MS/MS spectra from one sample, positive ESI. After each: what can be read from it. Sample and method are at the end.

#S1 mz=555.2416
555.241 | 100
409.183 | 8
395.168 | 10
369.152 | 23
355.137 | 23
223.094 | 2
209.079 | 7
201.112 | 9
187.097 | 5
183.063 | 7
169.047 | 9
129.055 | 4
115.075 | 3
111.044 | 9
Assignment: Likely formula C25H40O12 ([M+Na]+, ion C25H40NaO12+). Retention time: 9.4 min.
Assigned peaks: 555.241 = C25H40NaO12+ precursor; 409.183 = C19H30NaO8+; 395.168 = C18H28NaO8+; 369.152 = C16H26NaO8+; 355.137 = C15H24NaO8+; 223.094 = C10H16NaO4+; 209.079 = C9H14NaO4+; 201.112 = C10H17O4+; 187.097 = C9H15O4+; 183.063 = C7H12NaO4+; 169.047 = C6H10NaO4+; 129.055 = C6H9O3+; 115.075 = C6H11O2+; 111.044 = C6H7O2+

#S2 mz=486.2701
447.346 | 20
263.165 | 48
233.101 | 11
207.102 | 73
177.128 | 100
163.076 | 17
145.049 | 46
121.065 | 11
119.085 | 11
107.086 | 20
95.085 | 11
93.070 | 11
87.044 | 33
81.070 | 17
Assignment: Likely formula C24H36O9 ([M+NH4]+, ion C24H40NO9+). Likely class: Benzene and substituted derivatives. Retention time: 9.4 min.
Assigned peaks: 263.165 = C16H23O3+; 207.102 = C12H15O3+; 177.128 = C12H17O+; 163.076 = C10H11O2+; 145.049 = C6H9O4+; 121.065 = C8H9O+; 119.085 = C9H11+; 107.086 = C8H11+; 95.085 = C7H11+; 93.070 = C7H9+; 87.044 = C4H7O2+; 81.070 = C6H9+

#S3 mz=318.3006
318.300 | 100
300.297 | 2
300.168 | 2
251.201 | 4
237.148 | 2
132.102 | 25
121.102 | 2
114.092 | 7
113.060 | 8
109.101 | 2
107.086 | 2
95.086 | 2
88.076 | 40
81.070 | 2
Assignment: Likely formula C18H39NO3 ([M+H]+, ion C18H40NO3+). Retention time: 9.5 min.
Assigned peaks: 318.300 = C18H40NO3+ precursor; 132.102 = C6H14NO2+; 121.102 = C9H13+; 114.092 = C6H12NO+; 113.060 = C6H9O2+; 109.101 = C8H13+; 95.086 = C7H11+; 88.076 = C4H10NO+; 81.070 = C6H9+

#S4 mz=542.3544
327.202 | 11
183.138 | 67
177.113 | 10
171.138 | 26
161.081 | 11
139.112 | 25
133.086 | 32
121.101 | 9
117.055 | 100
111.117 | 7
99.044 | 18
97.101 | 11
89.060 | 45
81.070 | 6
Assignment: Likely formula C25H48O11 ([M+NH4]+, ion C25H52NO11+). Retention time: 9.5 min.
Assigned peaks: 327.202 = C14H31O8+; 183.138 = C11H19O2+; 177.113 = C8H17O4+; 171.138 = C10H19O2+; 161.081 = C7H13O4+; 139.112 = C9H15O+; 133.086 = C6H13O3+; 121.101 = C9H13+; 117.055 = C5H9O3+; 111.117 = C8H15+; 99.044 = C5H7O2+; 97.101 = C7H13+; 89.060 = C4H9O2+; 81.070 = C6H9+

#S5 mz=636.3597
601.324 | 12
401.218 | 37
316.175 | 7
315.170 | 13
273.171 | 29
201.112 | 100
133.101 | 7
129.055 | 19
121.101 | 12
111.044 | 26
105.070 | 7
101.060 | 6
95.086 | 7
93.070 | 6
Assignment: Likely formula C30H50O13 ([M+NH4]+, ion C30H54NO13+). Retention time: 9.6 min.
Assigned peaks: 601.324 = C30H49O12+ (loss of H2O + NH3); 401.218 = C20H33O8+; 316.175 = C15H26NO6+; 273.171 = C14H25O5+; 201.112 = C10H17O4+; 133.101 = C10H13+; 129.055 = C6H9O3+; 121.101 = C9H13+; 111.044 = C6H7O2+; 105.070 = C8H9+; 101.060 = C5H9O2+; 95.086 = C7H11+; 93.070 = C7H9+

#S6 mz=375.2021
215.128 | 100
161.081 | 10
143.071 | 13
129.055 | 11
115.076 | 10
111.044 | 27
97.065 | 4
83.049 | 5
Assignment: Likely formula C18H30O8 ([M+H]+, ion C18H31O8+). Retention time: 9.6 min.
Assigned peaks: 215.128 = C11H19O4+; 161.081 = C7H13O4+; 143.071 = C7H11O3+; 129.055 = C6H9O3+; 115.076 = C6H11O2+; 111.044 = C6H7O2+; 83.049 = C5H7O+
Candidates for C18H30O8 [M+H]+, with the chance of each: 0.16 COC(=O)CCCCC(=O)OCCCCOC(=O)CCCCC(=O)OC; 0.84 none of these

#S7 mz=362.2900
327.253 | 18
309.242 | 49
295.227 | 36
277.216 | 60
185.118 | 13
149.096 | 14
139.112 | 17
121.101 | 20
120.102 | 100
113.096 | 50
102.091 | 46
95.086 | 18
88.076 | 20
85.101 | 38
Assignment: The ion is C19H40NO5+. Likely class: Fatty Acyls. Retention time: 9.6 min.
Assigned peaks: 327.253 = C19H35O4+ (loss of H2O + NH3); 309.242 = C19H33O3+ (loss of 2 H2O + NH3); 295.227 = C18H31O3+ (loss of CH9NO2); 277.216 = C18H29O2+ (loss of CH11NO3); 185.118 = C10H17O3+; 149.096 = C10H13O+; 139.112 = C9H15O+; 121.101 = C9H13+; 113.096 = C7H13O+; 95.086 = C7H11+; 85.101 = C6H13+

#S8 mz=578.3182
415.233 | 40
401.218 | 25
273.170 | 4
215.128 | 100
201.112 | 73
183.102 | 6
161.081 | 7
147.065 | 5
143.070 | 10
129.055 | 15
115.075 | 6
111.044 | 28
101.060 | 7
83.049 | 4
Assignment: Likely formula C27H44O12 ([M+NH4]+, ion C27H48NO12+). Likely class: Carboxylic acids and derivatives. Retention time: 9.8 min.
Assigned peaks: 415.233 = C21H35O8+; 401.218 = C20H33O8+; 215.128 = C11H19O4+; 201.112 = C10H17O4+; 183.102 = C10H15O3+; 161.081 = C7H13O4+; 147.065 = C6H11O4+; 143.070 = C7H11O3+; 129.055 = C6H9O3+; 115.075 = C6H11O2+; 111.044 = C6H7O2+; 101.060 = C5H9O2+; 83.049 = C5H7O+
Candidates for C27H44O12 [M+NH4]+, with the chance of each: 0.15 COC(=O)CCCCC(=O)OCCCCOC(=O)CCCCC(=O)OCCCCOC(=O)CCCCC(=O)O (in silico); 0.85 none of these

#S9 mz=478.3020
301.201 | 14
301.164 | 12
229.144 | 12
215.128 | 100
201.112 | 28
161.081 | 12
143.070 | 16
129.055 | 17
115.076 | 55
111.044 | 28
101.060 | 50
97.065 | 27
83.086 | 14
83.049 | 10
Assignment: Likely formula C23H40O9 ([M+NH4]+, ion C23H44NO9+). Retention time: 9.8 min.
Assigned peaks: 301.201 = C16H29O5+; 229.144 = C12H21O4+; 215.128 = C11H19O4+; 201.112 = C10H17O4+; 161.081 = C7H13O4+; 143.070 = C7H11O3+; 129.055 = C6H9O3+; 115.076 = C6H11O2+; 111.044 = C6H7O2+; 101.060 = C5H9O2+; 97.065 = C6H9O+; 83.086 = C6H11+; 83.049 = C5H7O+

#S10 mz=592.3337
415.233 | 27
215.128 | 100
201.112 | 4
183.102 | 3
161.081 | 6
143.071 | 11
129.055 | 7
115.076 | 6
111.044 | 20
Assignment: The ion is C28H50NO12+. Retention time: 10.3 min.
Assigned peaks: 415.233 = C21H35O8+; 215.128 = C11H19O4+; 161.081 = C7H13O4+; 143.071 = C7H11O3+; 129.055 = C6H9O3+; 115.076 = C6H11O2+; 111.044 = C6H7O2+

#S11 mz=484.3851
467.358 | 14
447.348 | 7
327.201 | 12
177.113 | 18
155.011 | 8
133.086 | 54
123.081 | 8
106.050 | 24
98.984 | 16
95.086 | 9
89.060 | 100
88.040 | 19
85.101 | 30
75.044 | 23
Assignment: The ion is C24H54NO8+. Likely class: Organooxygen compounds. Retention time: 10.3 min.
Assigned peaks: 467.358 = C24H51O8+ (loss of NH3); 327.201 = C14H31O8+; 177.113 = C8H17O4+; 133.086 = C6H13O3+; 123.081 = C8H11O+; 95.086 = C7H11+; 89.060 = C4H9O2+; 85.101 = C6H13+; 75.044 = C3H7O2+

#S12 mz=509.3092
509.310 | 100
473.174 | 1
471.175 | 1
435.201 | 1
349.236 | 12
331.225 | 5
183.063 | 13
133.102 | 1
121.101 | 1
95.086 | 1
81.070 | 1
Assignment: Likely formula C26H46O8 ([M+Na]+, ion C26H46NaO8+). Retention time: 10.4 min.
Assigned peaks: 509.310 = C26H46NaO8+ precursor; 349.236 = C19H34NaO4+; 331.225 = C19H32NaO3+; 183.063 = C7H12NaO4+; 95.086 = C7H11+; 81.070 = C6H9+

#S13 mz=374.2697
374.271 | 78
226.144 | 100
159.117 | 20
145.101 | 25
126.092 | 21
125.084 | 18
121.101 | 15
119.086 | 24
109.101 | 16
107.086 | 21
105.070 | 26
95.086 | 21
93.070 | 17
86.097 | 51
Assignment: Likely formula C23H35NO3 ([M+H]+, ion C23H36NO3+). Retention time: 10.5 min.
Assigned peaks: 374.271 = C23H36NO3+ precursor; 226.144 = C12H20NO3+; 159.117 = C12H15+; 145.101 = C11H13+; 126.092 = C7H12NO+; 121.101 = C9H13+; 119.086 = C9H11+; 109.101 = C8H13+; 107.086 = C8H11+; 105.070 = C8H9+; 95.086 = C7H11+; 93.070 = C7H9+; 86.097 = C5H12N+

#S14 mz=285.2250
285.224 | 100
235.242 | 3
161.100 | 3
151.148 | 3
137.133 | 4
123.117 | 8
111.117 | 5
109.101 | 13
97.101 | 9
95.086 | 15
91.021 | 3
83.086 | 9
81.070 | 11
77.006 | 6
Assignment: Likely formula C17H32OS ([M+H]+, ion C17H33OS+). Retention time: 10.8 min.
Assigned peaks: 285.224 = C17H33OS+ precursor; 235.242 = C17H31+ (loss of H2OS); 161.100 = C8H17OS+; 151.148 = C11H19+; 137.133 = C10H17+; 123.117 = C9H15+; 111.117 = C8H15+; 109.101 = C8H13+; 97.101 = C7H13+; 95.086 = C7H11+; 91.021 = C3H7OS+; 83.086 = C6H11+; 81.070 = C6H9+; 77.006 = C2H5OS+

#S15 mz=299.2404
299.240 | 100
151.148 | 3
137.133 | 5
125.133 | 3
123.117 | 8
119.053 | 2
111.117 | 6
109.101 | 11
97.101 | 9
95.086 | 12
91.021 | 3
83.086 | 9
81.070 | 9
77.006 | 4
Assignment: Likely formula C18H34OS ([M+H]+, ion C18H35OS+). Retention time: 10.9 min.
Assigned peaks: 299.240 = C18H35OS+ precursor; 151.148 = C11H19+; 137.133 = C10H17+; 125.133 = C9H17+; 123.117 = C9H15+; 119.053 = C5H11OS+; 111.117 = C8H15+; 109.101 = C8H13+; 97.101 = C7H13+; 95.086 = C7H11+; 91.021 = C3H7OS+; 83.086 = C6H11+; 81.070 = C6H9+; 77.006 = C2H5OS+

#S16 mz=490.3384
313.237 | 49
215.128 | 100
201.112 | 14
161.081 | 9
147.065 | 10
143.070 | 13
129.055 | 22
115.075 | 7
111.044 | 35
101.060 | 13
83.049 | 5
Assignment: Likely formula C25H44O8 ([M+NH4]+, ion C25H48NO8+). Retention time: 11.0 min.
Assigned peaks: 313.237 = C18H33O4+; 215.128 = C11H19O4+; 201.112 = C10H17O4+; 161.081 = C7H13O4+; 147.065 = C6H11O4+; 143.070 = C7H11O3+; 129.055 = C6H9O3+; 115.075 = C6H11O2+; 111.044 = C6H7O2+; 101.060 = C5H9O2+; 83.049 = C5H7O+

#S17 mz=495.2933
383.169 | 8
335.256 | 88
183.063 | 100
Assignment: Likely formula C25H44O8 ([M+Na]+, ion C25H44NaO8+). Another ion of the same compound would help confirm this. Retention time: 11.0 min.
Assigned peaks: 383.169 = C17H28NaO8+; 335.256 = C19H36NaO3+; 183.063 = C7H12NaO4+

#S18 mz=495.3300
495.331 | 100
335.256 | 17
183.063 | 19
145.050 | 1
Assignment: Likely formula C26H48O7 ([M+Na]+, ion C26H48NaO7+). Retention time: 11.0 min.
Assigned peaks: 495.331 = C26H48NaO7+ precursor; 335.256 = C19H36NaO3+; 183.063 = C7H12NaO4+; 145.050 = C6H9O4+

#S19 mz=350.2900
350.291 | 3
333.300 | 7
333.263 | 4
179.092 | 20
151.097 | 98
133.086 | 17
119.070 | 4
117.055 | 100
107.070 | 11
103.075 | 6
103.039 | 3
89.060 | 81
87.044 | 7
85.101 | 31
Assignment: Likely formula C18H36O5 ([M+NH4]+, ion C18H40NO5+). Likely class: Carboxylic acids and derivatives. Retention time: 11.0 min.
Assigned peaks: 350.291 = C18H40NO5+ precursor; 179.092 = C7H15O5+; 151.097 = C6H15O4+; 119.070 = C5H11O3+; 117.055 = C5H9O3+; 107.070 = C4H11O3+; 103.075 = C5H11O2+; 87.044 = C4H7O2+; 85.101 = C6H13+
Candidates for C18H36O5 [M+NH4]+, with the chance of each: 0.08 CCCCCCCCCCCOCCOCCOCC(=O)OC (in silico); 0.04 CCCCCCCCCCCOCCOCCOCCOC=O (in silico); 0.88 none of these

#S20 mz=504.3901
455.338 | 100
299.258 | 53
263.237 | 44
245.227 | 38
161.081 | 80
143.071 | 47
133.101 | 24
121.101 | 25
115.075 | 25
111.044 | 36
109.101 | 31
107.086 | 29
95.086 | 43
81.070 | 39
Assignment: Likely formula C27H50O7 ([M+NH4]+, ion C27H54NO7+). Retention time: 11.0 min.
Assigned peaks: 455.338 = C26H47O6+ (loss of CH7NO); 299.258 = C18H35O3+; 263.237 = C18H31O+; 245.227 = C18H29+; 161.081 = C7H13O4+; 143.071 = C7H11O3+; 133.101 = C10H13+; 121.101 = C9H13+; 115.075 = C6H11O2+; 111.044 = C6H7O2+; 109.101 = C8H13+; 107.086 = C8H11+; 95.086 = C7H11+; 81.070 = C6H9+

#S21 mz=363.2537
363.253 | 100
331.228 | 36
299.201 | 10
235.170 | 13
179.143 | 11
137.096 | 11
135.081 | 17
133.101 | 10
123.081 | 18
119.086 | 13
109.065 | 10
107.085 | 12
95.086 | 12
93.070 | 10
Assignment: The ion is C22H35O4+. Retention time: 11.1 min.
Assigned peaks: 363.253 = C22H35O4+ precursor; 331.228 = C21H31O3+ (loss of CH4O); 299.201 = C20H27O2+ (loss of C2H8O2); 235.170 = C15H23O2+; 179.143 = C12H19O+; 137.096 = C9H13O+; 135.081 = C9H11O+; 133.101 = C10H13+; 123.081 = C8H11O+; 119.086 = C9H11+; 109.065 = C7H9O+; 107.085 = C8H11+; 95.086 = C7H11+; 93.070 = C7H9+

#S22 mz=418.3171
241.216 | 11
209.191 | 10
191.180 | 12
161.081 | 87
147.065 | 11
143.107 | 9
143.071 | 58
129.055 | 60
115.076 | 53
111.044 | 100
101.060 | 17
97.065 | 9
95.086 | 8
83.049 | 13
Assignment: Likely formula C22H40O6 ([M+NH4]+, ion C22H44NO6+). Likely class: Fatty Acyls. Retention time: 11.1 min.
Assigned peaks: 241.216 = C15H29O2+; 209.191 = C14H25O+; 191.180 = C14H23+; 161.081 = C7H13O4+; 147.065 = C6H11O4+; 143.107 = C8H15O2+; 143.071 = C7H11O3+; 129.055 = C6H9O3+; 115.076 = C6H11O2+; 111.044 = C6H7O2+; 101.060 = C5H9O2+; 97.065 = C6H9O+; 95.086 = C7H11+; 83.049 = C5H7O+

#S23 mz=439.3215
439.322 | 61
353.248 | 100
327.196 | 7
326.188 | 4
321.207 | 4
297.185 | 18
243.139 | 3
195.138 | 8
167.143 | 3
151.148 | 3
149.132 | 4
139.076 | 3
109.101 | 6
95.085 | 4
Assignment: The ion is C29H43O3+. Retention time: 11.2 min.
Assigned peaks: 439.322 = C29H43O3+ precursor; 353.248 = C24H33O2+ (loss of C5H10O); 327.196 = C21H27O3+; 297.185 = C20H25O2+; 195.138 = C12H19O2+; 149.132 = C11H17+; 109.101 = C8H13+

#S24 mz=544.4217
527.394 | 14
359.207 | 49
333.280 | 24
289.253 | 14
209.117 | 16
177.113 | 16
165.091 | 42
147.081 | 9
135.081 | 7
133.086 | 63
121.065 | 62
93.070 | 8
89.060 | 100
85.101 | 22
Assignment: Likely formula C30H54O7 ([M+NH4]+, ion C30H58NO7+). Likely class: Benzene and substituted derivatives. Retention time: 11.2 min.
Assigned peaks: 527.394 = C30H55O7+ (loss of NH3); 359.207 = C18H31O7+; 289.253 = C20H33O+; 209.117 = C12H17O3+; 165.091 = C10H13O2+; 147.081 = C10H11O+; 135.081 = C9H11O+; 121.065 = C8H9O+; 93.070 = C7H9+; 85.101 = C6H13+

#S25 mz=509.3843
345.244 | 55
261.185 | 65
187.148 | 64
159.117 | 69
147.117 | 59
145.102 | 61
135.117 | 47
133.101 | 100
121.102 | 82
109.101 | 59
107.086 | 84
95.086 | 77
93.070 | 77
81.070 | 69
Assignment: Likely formula C30H52O6 ([M+H]+, ion C30H53O6+). Retention time: 11.2 min.
Assigned peaks: 261.185 = C17H25O2+; 187.148 = C14H19+; 159.117 = C12H15+; 147.117 = C11H15+; 145.102 = C11H13+; 135.117 = C10H15+; 133.101 = C10H13+; 121.102 = C9H13+; 109.101 = C8H13+; 107.086 = C8H11+; 95.086 = C7H11+; 93.070 = C7H9+; 81.070 = C6H9+

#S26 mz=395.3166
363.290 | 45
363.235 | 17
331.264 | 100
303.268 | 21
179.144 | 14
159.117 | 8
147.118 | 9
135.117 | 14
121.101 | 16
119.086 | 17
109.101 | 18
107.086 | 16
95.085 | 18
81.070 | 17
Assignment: Likely formula C24H42O4 ([M+H]+, ion C24H43O4+). Retention time: 11.2 min.
Assigned peaks: 363.290 = C23H39O3+ (loss of CH4O); 331.264 = C22H35O2+ (loss of C2H8O2); 303.268 = C21H35O+ (loss of C3H8O3); 179.144 = C12H19O+; 159.117 = C12H15+; 147.118 = C11H15+; 135.117 = C10H15+; 121.101 = C9H13+; 119.086 = C9H11+; 109.101 = C8H13+; 107.086 = C8H11+; 95.085 = C7H11+; 81.070 = C6H9+
Candidates for C24H42O4 [M+H]+, with the chance of each: 0.10 dimethyl docosa-10,12-dienedioate, COC(=O)CCCCCCCCC=CC=CCCCCCCCCC(=O)OC; 0.90 none of these

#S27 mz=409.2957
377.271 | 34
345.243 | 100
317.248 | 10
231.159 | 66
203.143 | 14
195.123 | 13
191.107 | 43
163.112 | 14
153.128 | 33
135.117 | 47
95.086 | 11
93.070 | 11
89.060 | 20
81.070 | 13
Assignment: Likely formula C24H40O5 ([M+H]+, ion C24H41O5+). Retention time: 11.3 min.
Assigned peaks: 345.243 = C22H33O3+ (loss of C2H8O2); 317.248 = C21H33O2+ (loss of C3H8O3); 231.159 = C12H23O4+; 203.143 = C14H19O+; 195.123 = C8H19O5+; 191.107 = C12H15O2+; 163.112 = C11H15O+; 153.128 = C10H17O+; 135.117 = C10H15+; 95.086 = C7H11+; 93.070 = C7H9+; 81.070 = C6H9+

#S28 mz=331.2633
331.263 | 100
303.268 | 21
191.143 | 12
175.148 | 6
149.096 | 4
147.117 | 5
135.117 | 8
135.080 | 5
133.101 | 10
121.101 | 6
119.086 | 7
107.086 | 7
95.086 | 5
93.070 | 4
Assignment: The ion is C22H35O2+. Retention time: 11.3 min.
Assigned peaks: 331.263 = C22H35O2+ precursor; 303.268 = C21H35O+ (loss of CO); 191.143 = C13H19O+; 175.148 = C13H19+; 149.096 = C10H13O+; 147.117 = C11H15+; 135.117 = C10H15+; 135.080 = C9H11O+; 133.101 = C10H13+; 121.101 = C9H13+; 119.086 = C9H11+; 107.086 = C8H11+; 95.086 = C7H11+; 93.070 = C7H9+

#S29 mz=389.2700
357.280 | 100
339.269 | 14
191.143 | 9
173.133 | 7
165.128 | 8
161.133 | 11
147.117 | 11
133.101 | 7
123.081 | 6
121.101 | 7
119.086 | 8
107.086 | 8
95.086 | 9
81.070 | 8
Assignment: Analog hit: ChenoDeoxyCholic acid | CC(CCC(=O)O)C1CCC2C3C(O)CC4CC(O)CCC4(C)C3CCC12C | [M+H-H2O]+ | delta +13.9793 | +O -H2. Ion formula C24H37O4+. Treat the relationship as a lead only. Retention time: 11.4 min.
Assigned peaks: 173.133 = C13H17+; 161.133 = C12H17+; 147.117 = C11H15+; 133.101 = C10H13+; 123.081 = C8H11O+; 121.101 = C9H13+; 119.086 = C9H11+; 107.086 = C8H11+; 95.086 = C7H11+; 81.070 = C6H9+

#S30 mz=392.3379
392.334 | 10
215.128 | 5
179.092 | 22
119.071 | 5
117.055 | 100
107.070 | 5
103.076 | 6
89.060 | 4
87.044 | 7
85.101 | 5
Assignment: Likely formula C21H42O5 ([M+NH4]+, ion C21H46NO5+). Retention time: 11.6 min.
Assigned peaks: 392.334 = C21H46NO5+ precursor; 215.128 = C11H19O4+; 179.092 = C7H15O5+; 119.071 = C5H11O3+; 117.055 = C5H9O3+; 107.070 = C4H11O3+; 103.076 = C5H11O2+; 87.044 = C4H7O2+; 85.101 = C6H13+
Candidates for C21H42O5 [M+NH4]+, with the chance of each: 0.17 CCCCCCCCCCCCCCOCCOCCOCC(=O)OC (in silico); 0.83 none of these

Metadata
Source given for the study: environmental samples
Mass spectrometer: Q Exactive
Study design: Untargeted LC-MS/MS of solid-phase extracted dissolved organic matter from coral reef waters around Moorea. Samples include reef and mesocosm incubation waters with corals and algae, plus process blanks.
Extract: solid-phase extraction (PPL)
Setting: coral reef, Moorea
Material: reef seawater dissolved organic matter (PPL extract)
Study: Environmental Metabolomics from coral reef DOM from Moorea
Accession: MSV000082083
